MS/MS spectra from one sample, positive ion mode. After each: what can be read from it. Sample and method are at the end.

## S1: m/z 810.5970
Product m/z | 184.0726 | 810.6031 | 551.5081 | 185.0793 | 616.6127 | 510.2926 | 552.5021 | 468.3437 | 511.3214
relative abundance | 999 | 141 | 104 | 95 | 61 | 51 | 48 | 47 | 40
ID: Level 3: PC 38:4 | C46H84NO8P | [M+H]+. RT = 457 s.
Fragment ions: 810.6031 C46H85NO8P+ (precursor); 552.5021 C34H66NO4+; 551.5081 C38H65NO+•; 511.3214 C28H48O6P+; 468.3437 C23H51NO6P+

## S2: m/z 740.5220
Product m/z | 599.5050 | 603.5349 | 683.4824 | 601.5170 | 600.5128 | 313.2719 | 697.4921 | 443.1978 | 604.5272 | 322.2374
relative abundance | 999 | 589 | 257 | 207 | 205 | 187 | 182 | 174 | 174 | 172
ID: [M+H]+ of PE 36:4, C41H74NO8P (rule-based lipid annotation). RT = 478 s.
Fragment ions: 603.5349 C39H71O4+; 601.5170 C39H69O4+; 600.5128 C35H71NO4P+; 599.5050 C39H67O4+; 322.2374 C19H32NO3+

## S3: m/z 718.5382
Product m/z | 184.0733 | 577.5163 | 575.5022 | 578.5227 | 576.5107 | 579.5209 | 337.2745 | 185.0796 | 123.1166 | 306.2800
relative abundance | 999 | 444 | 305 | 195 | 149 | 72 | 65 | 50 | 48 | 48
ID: The ion is C39H77NO8P+. Likely class: Glycerophospholipids. Confidence 0.99. RT = 542 s.
Fragment ions: 576.5107 C33H71NO4P+; 575.5022 C37H67O4+; 337.2745 C21H37O3+; 306.2800 C20H36NO+; 123.1166 C9H15+

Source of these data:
Study organism: Homo sapiens
Instrument: maXis
Food sample: FF13
Material: fermented food
Data set: CF Sputum vs. Food
Tags: sputum
